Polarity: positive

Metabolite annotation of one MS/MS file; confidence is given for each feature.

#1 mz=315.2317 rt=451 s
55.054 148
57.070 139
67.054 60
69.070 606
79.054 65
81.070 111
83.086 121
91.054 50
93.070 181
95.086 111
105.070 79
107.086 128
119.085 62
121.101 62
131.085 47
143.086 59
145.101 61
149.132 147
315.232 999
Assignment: Ion formula C21H31O2+; adduct and structure open.
Peak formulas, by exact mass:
- 315.232 precursor
- 149.132 C11H17+
- 145.101 C11H13+
- 143.086 C11H11+
- 131.085 C10H11+
- 121.101 C9H13+
- 119.085 C9H11+
- 107.086 C8H11+
- 105.070 C8H9+
- 95.086 C7H11+
- 93.070 C7H9+
- 91.054 C7H7+
- 83.086 C6H11+
- 81.070 C6H9+
- 79.054 C6H7+
- 69.070 C5H9+
- 67.054 C5H7+
- 57.070 C4H9+
- 55.054 C4H7+

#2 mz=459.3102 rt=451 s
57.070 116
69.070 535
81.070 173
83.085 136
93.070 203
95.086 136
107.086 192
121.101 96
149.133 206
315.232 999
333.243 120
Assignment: Ion formula C28H43O5+; adduct and structure open.
Peak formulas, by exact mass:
- 333.243 C21H33O3+
- 315.232 C21H31O2+
- 149.133 C11H17+
- 121.101 C9H13+
- 107.086 C8H11+
- 95.086 C7H11+
- 93.070 C7H9+
- 83.085 C6H11+
- 81.070 C6H9+
- 69.070 C5H9+
- 57.070 C4H9+

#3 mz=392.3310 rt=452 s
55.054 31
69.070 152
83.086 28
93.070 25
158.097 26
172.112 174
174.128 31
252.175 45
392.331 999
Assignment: Best ion formula, uncertain: C28H42N+.
Peak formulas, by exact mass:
- 392.331 precursor
- 252.175 C18H22N+
- 174.128 C12H16N+
- 172.112 C12H14N+
- 158.097 C11H12N+
- 93.070 C7H9+
- 83.086 C6H11+
- 69.070 C5H9+
- 55.054 C4H7+

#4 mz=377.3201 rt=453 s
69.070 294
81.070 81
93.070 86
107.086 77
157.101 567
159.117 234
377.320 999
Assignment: Best ion formula, uncertain: C28H41+.
Peak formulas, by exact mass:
- 377.320 precursor
- 159.117 C12H15+
- 157.101 C12H13+
- 107.086 C8H11+
- 93.070 C7H9+
- 81.070 C6H9+
- 69.070 C5H9+

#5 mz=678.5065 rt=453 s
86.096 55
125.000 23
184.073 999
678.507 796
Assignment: Ion C36H73NO8P+, likely [M+H]+ of C36H72NO8P; structure open. Likely class: Glycerophospholipids.
Peak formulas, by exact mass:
- 678.507 precursor
- 184.073 C5H15NO4P+
- 86.096 C5H12N+

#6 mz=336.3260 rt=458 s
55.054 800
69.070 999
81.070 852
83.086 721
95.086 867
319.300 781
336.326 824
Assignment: Ion formula C22H42NO+; adduct and structure open.
Peak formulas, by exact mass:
- 336.326 precursor
- 319.300 C22H39O+ (loss of NH3)
- 95.086 C7H11+
- 83.086 C6H11+
- 81.070 C6H9+
- 69.070 C5H9+
- 55.054 C4H7+

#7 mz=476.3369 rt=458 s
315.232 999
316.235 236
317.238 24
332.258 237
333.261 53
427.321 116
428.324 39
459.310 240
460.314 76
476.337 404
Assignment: Ion formula C28H46NO5+; adduct and structure open. Another ion of the same compound would help confirm this.
Peak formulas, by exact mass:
- 476.337 precursor
- 459.310 C28H43O5+ (loss of NH3)
- 332.258 C21H34NO2+
- 315.232 C21H31O2+

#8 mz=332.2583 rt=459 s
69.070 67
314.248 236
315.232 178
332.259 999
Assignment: Ion formula C21H34NO2+; adduct and structure open.
Peak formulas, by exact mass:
- 332.259 precursor
- 315.232 C21H31O2+ (loss of NH3)
- 314.248 C21H32NO+ (loss of H2O)
- 69.070 C5H9+

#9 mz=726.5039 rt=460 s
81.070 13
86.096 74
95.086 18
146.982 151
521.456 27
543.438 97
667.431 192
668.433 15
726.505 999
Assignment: [M+Na]+ of PC 30:1, C38H74NO8P.
Peak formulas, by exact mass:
- 726.505 precursor
- 667.431 C35H65NaO8P+ (loss of C3H9N)
- 543.438 C33H60NaO4+
- 521.456 C33H61O4+
- 146.982 C2H5NaO4P+
- 95.086 C7H11+
- 86.096 C5H12N+
- 81.070 C6H9+

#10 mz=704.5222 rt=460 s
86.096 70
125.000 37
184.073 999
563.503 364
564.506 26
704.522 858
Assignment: Ion formula C38H75NO8P+; adduct and structure open.
Peak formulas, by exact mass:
- 704.522 precursor
- 563.503 C36H67O4+
- 184.073 C5H15NO4P+
- 86.096 C5H12N+

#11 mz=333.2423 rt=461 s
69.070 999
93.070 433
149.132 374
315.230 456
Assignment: Ion formula C21H33O3+; adduct and structure open.
Peak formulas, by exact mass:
- 149.132 C11H17+
- 93.070 C7H9+
- 69.070 C5H9+

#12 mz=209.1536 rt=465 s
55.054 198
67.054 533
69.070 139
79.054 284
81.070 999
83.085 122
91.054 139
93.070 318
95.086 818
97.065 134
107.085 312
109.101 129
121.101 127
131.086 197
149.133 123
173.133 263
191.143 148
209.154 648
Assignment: Ion formula C13H21O2+; adduct and structure open.
Peak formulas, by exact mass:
- 209.154 precursor
- 191.143 C13H19O+ (loss of H2O)
- 173.133 C13H17+ (loss of 2 H2O)
- 149.133 C11H17+ (loss of C2H4O2)
- 131.086 C10H11+ (loss of C3H10O2)
- 121.101 C9H13+ (loss of C4H8O2)
- 109.101 C8H13+
- 107.085 C8H11+
- 97.065 C6H9O+
- 95.086 C7H11+
- 93.070 C7H9+
- 91.054 C7H7+
- 83.085 C6H11+
- 81.070 C6H9+
- 79.054 C6H7+
- 69.070 C5H9+
- 67.054 C5H7+
- 55.054 C4H7+

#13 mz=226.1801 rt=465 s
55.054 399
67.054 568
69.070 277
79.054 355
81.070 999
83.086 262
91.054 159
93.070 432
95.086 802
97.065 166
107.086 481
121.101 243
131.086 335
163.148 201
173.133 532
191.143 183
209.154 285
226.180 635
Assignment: Ion formula C13H24NO2+; adduct and structure open.
Peak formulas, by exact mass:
- 226.180 precursor
- 209.154 C13H21O2+ (loss of NH3)
- 191.143 C13H19O+ (loss of H2O + NH3)
- 173.133 C13H17+ (loss of 2 H2O + NH3)
- 163.148 C12H19+ (loss of CH5NO2)
- 131.086 C10H11+ (loss of C3H13NO2)
- 121.101 C9H13+
- 107.086 C8H11+
- 97.065 C6H9O+
- 95.086 C7H11+
- 93.070 C7H9+
- 91.054 C7H7+
- 83.086 C6H11+
- 81.070 C6H9+
- 79.054 C6H7+
- 69.070 C5H9+
- 67.054 C5H7+
- 55.054 C4H7+

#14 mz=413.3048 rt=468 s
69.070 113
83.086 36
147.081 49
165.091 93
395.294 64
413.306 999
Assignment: Ion formula C27H41O3+; adduct and structure open.
Peak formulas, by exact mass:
- 413.306 precursor
- 395.294 C27H39O2+ (loss of H2O)
- 165.091 C10H13O2+
- 147.081 C10H11O+
- 83.086 C6H11+
- 69.070 C5H9+

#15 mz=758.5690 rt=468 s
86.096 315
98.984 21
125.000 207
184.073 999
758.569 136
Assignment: Lipid: PC 34:2 (C42H80NO8P, [M+H]+). Sum composition; the individual chains are not resolved.
Peak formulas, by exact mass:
- 758.569 precursor
- 184.073 C5H15NO4P+
- 125.000 C2H6O4P+
- 86.096 C5H12N+

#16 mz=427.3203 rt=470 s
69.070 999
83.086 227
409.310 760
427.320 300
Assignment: Ion formula C28H43O3+; adduct and structure open.
Peak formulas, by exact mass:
- 427.320 precursor
- 409.310 C28H41O2+ (loss of H2O)
- 83.086 C6H11+
- 69.070 C5H9+

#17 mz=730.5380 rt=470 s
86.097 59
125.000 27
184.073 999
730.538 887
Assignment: Ion formula C40H77NO8P+; adduct and structure open.
Peak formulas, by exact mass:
- 730.538 precursor
- 184.073 C5H15NO4P+
- 86.097 C5H12N+

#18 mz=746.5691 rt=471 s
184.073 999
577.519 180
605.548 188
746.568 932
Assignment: Ion formula C41H81NO8P+; adduct and structure open.
Peak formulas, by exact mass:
- 746.568 precursor
- 577.519 C37H69O4+
- 184.073 C5H15NO4P+

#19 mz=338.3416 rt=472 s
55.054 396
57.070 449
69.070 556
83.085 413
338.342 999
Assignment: Ion formula C22H44NO+; adduct and structure open.
Peak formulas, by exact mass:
- 338.342 precursor
- 83.085 C6H11+
- 69.070 C5H9+
- 57.070 C4H9+
- 55.054 C4H7+

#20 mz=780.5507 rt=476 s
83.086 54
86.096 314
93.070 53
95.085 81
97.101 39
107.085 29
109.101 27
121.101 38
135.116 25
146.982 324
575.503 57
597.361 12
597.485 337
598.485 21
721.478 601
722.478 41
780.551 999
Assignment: Ion C42H80NNaO8P+, likely [M+Na]+ of C42H80NO8P; structure open.
Peak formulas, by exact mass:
- 780.551 precursor
- 721.478 C39H71NaO8P+ (loss of C3H9N)
- 146.982 C2H5NaO4P+
- 135.116 C10H15+
- 121.101 C9H13+
- 109.101 C8H13+
- 107.085 C8H11+
- 97.101 C7H13+
- 95.085 C7H11+
- 93.070 C7H9+
- 86.096 C5H12N+
- 83.086 C6H11+
